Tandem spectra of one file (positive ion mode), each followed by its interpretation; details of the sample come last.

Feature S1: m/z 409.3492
95.0860 | 0.053 C7H11+; 119.0855 | 0.075 C9H11+; 137.1330 | 0.043 C10H17+; 145.1018 | 0.163 C11H13+; 159.1169 | 0.254 C12H15+; 185.1327 | 0.079 C14H17+; 191.1800 | 0.056; 193.1962 | 0.050 C14H25+;
199.1475 | 0.051 C15H19+; 213.1638 | 0.078 C16H21+ (loss of C13H24O); 217.1957 | 0.080 C16H25+ (loss of C13H20O); 227.1792 | 0.050 C17H23+ (loss of C12H22O); 229.1946 | 0.087 C17H25+ (loss of C12H20O); 255.2108 | 0.062 C19H27+ (loss of C10H18O); 323.2736 | 0.932 C24H35+ (loss of C5H10O); 324.2786 | 0.309;
391.3366 | 0.158 C29H43+ (loss of H2O); 409.3473 | 1.000 C29H45O+ (precursor)
The ion is C29H45O+. Estimated probability 0.99. RT 777 s.

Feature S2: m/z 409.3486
97.1001 | 0.014; 119.0871 | 0.015; 125.1324 | 0.011 C9H17+; 145.1029 | 0.020; 159.1166 | 0.033 C12H15+; 185.1331 | 0.094 C14H17+; 199.1468 | 0.011; 213.1640 | 0.013 C16H21+ (loss of C13H24O);
217.1954 | 0.016 C16H25+ (loss of C13H20O); 255.2109 | 0.217 C19H27+ (loss of C10H18O); 256.2146 | 0.029; 269.2253 | 0.046 C20H29+ (loss of C9H16O); 321.2570 | 0.015 C24H33+ (loss of C5H12O); 323.2724 | 0.169 C24H35+ (loss of C5H10O); 324.2800 | 0.047 C24H36+•; 351.3054 | 0.026 C26H39+ (loss of C3H6O);
391.3359 | 0.024 C29H43+ (loss of H2O); 409.3474 | 1.000 C29H45O+ (precursor)
Tentative composition C29H45O+. Estimated probability 0.63. RT 774 s.

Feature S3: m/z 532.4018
109.1032 | 0.164; 189.1651 | 0.138; 191.1781 | 0.209; 205.1956 | 0.306 C15H25+; 213.0739 | 0.122; 245.2247 | 0.119; 275.2391 | 0.216; 409.3471 | 1.000 C29H45O+ (loss of C3H9NO4);
410.3525 | 0.186; 421.3454 | 0.260 C30H45O+ (loss of C2H9NO4); 437.3435 | 0.294 C30H45O2+ (loss of C2H9NO3); 455.3485 | 0.319; 469.3686 | 0.309 C31H49O3+ (loss of CH5NO2); 481.3676 | 0.158; 497.3669 | 0.380; 515.3719 | 0.565 C32H51O5+ (loss of NH3);
516.3774 | 0.161; 532.3976 | 0.320 C32H54NO5+ (precursor)
Ion C32H54NO5+, likely [M+NH4]+ of C32H50O5; structure open. Estimated probability 0.94. RT 776 s.

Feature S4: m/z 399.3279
95.0855 | 0.018 C7H11+; 109.1010 | 0.020 C8H13+; 123.1169 | 0.015; 135.1160 | 0.011; 137.1330 | 0.015 C10H17+; 149.1330 | 0.011; 151.1116 | 0.026 C10H15O+; 163.1124 | 0.014 C11H15O+;
163.1469 | 0.013; 179.1073 | 0.014 C11H15O2+; 181.1225 | 0.139 C11H17O2+; 182.1268 | 0.013; 191.1786 | 0.029; 205.1958 | 0.016 C15H25+ (loss of C12H18O2); 219.2110 | 0.012 C16H27+ (loss of C11H16O2); 221.1521 | 0.010;
381.3136 | 0.033 C27H41O+ (loss of H2O); 399.3266 | 1.000 C27H43O2+ (precursor)
Tentative composition C27H43O2+. Estimated probability 0.80. RT 775 s.

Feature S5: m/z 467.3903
95.0857 | 0.141 C7H11+; 109.1012 | 0.486 C8H13+; 121.1017 | 0.100; 135.1171 | 0.128; 147.1168 | 0.127 C11H15+; 149.1326 | 0.143; 161.1332 | 0.181; 187.1479 | 0.125 C14H19+;
189.1639 | 0.512; 191.1796 | 0.614; 201.1646 | 0.107 C15H21+; 203.1792 | 0.441; 205.1949 | 0.177 C15H25+; 215.1794 | 0.104 C16H23+; 217.1951 | 0.638 C16H25+; 407.3672 | 0.730 C30H47+ (loss of C2H4O2);
408.3712 | 0.158; 467.3882 | 1.000 C32H51O2+ (precursor)
The ion is C32H51O2+. Class: Prenol lipids. Estimated probability 1.00. RT 782 s.

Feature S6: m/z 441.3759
95.0858 | 0.052 C7H11+; 109.1009 | 0.050 C8H13+; 135.1168 | 0.060; 149.1321 | 0.058; 161.1329 | 0.070; 191.1790 | 0.114; 203.1803 | 0.075; 215.1798 | 0.044 C16H23+;
217.1950 | 0.062 C16H25+; 227.1785 | 0.045 C17H23+; 229.1951 | 0.059 C17H25+; 241.1954 | 0.057 C18H25+; 259.2052 | 0.050 C18H27O+ (loss of C12H22O); 297.2564 | 0.042 C22H33+ (loss of C8H16O2); 381.3165 | 0.049 C27H41O+ (loss of C3H8O); 383.3295 | 0.056 C27H43O+ (loss of C3H6O);
423.3622 | 0.117 C30H47O+ (loss of H2O); 441.3748 | 1.000 C30H49O2+ (precursor)
The ion is C30H49O2+. Class: Prenol lipids. Estimated probability 1.00. RT 773 s.

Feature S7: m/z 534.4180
95.0884 | 0.124; 107.0859 | 0.168 C8H11+; 119.0860 | 0.108 C9H11+; 121.1034 | 0.149; 123.0808 | 0.104 C8H11O+; 135.1149 | 0.206; 137.1335 | 0.108; 149.1307 | 0.104;
189.1642 | 0.241; 191.1790 | 0.827; 203.1789 | 0.159; 205.1959 | 0.162 C15H25+; 421.3524 | 0.221 C26H47NO3+•; 439.3575 | 1.000 C30H47O2+ (loss of C2H9NO3); 440.3612 | 0.279; 457.3673 | 0.217 C30H49O3+ (loss of C2H7NO2);
499.3764 | 0.544 C32H51O4+ (loss of H2O + NH3); 517.3905 | 0.123 C32H53O5+ (loss of NH3)
The ion is C32H56NO5+. Class: Prenol lipids. Estimated probability 1.00. RT 772 s.

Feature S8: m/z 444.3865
95.0861 | 0.013; 119.0855 | 0.016; 137.1321 | 0.014; 145.1014 | 0.043 C11H13+; 159.1171 | 0.054 C12H15+; 193.1954 | 0.036; 199.1486 | 0.014; 213.1645 | 0.014;
217.1947 | 0.016; 229.1959 | 0.036; 323.2737 | 0.297; 324.2784 | 0.083; 391.3357 | 0.059 C29H43+ (loss of 2 H2O + NH3); 392.3386 | 0.015; 409.3484 | 1.000 C29H45O+ (loss of H2O + NH3); 410.3503 | 0.203;
427.3556 | 0.021; 444.3831 | 0.013 C29H50NO2+ (precursor)
Ion C29H50NO2+, likely [M+NH4]+ of C29H46O2; structure open. Estimated probability 0.92. RT 778 s.

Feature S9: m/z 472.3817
109.1014 | 0.048 C8H13+; 123.1162 | 0.027; 131.0697 | 0.027; 177.1630 | 0.081 C13H21+; 189.1641 | 0.047; 191.1798 | 0.041; 203.1789 | 0.046; 205.1954 | 0.081 C15H25+;
233.1524 | 0.031; 263.2368 | 0.034; 409.3450 | 0.028; 419.3315 | 0.089 C30H43O+ (loss of 2 H2O + NH3); 421.3670 | 0.049; 437.3421 | 0.548 C30H45O2+ (loss of H2O + NH3); 438.3458 | 0.118; 455.3523 | 1.000 C30H47O3+ (loss of NH3);
456.3553 | 0.207; 472.3786 | 0.140 C30H50NO3+ (precursor)
The ion is C30H50NO3+. Estimated probability 1.00. RT 780 s.

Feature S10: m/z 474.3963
95.0862 | 0.085 C7H11+; 109.1009 | 0.109 C8H13+; 123.1165 | 0.062; 149.1339 | 0.080; 177.1639 | 0.068 C13H21+; 191.1792 | 0.080; 203.1786 | 0.095; 205.1949 | 0.312 C15H25+;
217.1945 | 0.066 C16H25+; 219.2103 | 0.082 C16H27+; 421.3455 | 0.294 C30H45O+ (loss of 2 H2O + NH3); 438.3464 | 0.076; 439.3570 | 0.978 C30H47O2+ (loss of H2O + NH3); 440.3609 | 0.218; 456.3539 | 0.165; 457.3670 | 1.000 C30H49O3+ (loss of NH3);
458.3709 | 0.182; 474.3940 | 0.562 C30H52NO3+ (precursor)
The ion is C30H52NO3+. Estimated probability 1.00. RT 779 s.

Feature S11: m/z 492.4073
95.0851 | 0.031 C7H11+; 109.1021 | 0.030 C8H13+; 123.1165 | 0.028; 147.1157 | 0.026; 177.1651 | 0.026; 187.1460 | 0.022; 189.1642 | 0.044; 203.1773 | 0.035;
237.1860 | 0.030 C15H25O2+; 427.3566 | 0.055 C29H47O2+ (loss of CH7NO2); 439.3556 | 0.073 C30H47O2+ (loss of 2 H2O + NH3); 440.3588 | 0.041; 456.3542 | 0.041; 457.3671 | 0.194 C30H49O3+ (loss of H2O + NH3); 458.3732 | 0.043; 474.3658 | 0.039;
475.3763 | 0.062 C30H51O4+ (loss of NH3); 492.4054 | 1.000 C30H54NO4+ (precursor)
Ion C30H54NO4+, likely [M+NH4]+ of C30H50O4; structure open. Estimated probability 0.94. RT 775 s.

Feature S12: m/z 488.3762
191.1806 | 0.105; 205.1960 | 0.091 C15H25+; 219.2095 | 0.042 C16H27+; 235.1707 | 0.050 C15H23O2+; 387.2910 | 0.221 C25H39O3+ (loss of C5H11NO); 411.3230 | 0.084; 425.3401 | 0.071 C29H45O2+ (loss of CH5NO2); 435.3243 | 0.095 C30H43O2+ (loss of 2 H2O + NH3);
437.3426 | 0.088; 439.3596 | 0.062; 453.3380 | 0.441 C30H45O3+ (loss of H2O + NH3); 454.3382 | 0.069; 455.3467 | 0.051; 470.3318 | 0.048; 470.3681 | 0.042; 471.3478 | 1.000 C30H47O4+ (loss of NH3);
472.3494 | 0.186; 488.3745 | 0.502 C30H50NO4+ (precursor)
The ion is C30H50NO4+. Estimated probability 0.98. RT 773 s.

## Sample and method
Source given for the study: eudicotyledons
Instrument: Maxis II q-TOF
Preparation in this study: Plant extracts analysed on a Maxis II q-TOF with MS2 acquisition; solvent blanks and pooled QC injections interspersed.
Title: Various plant parts
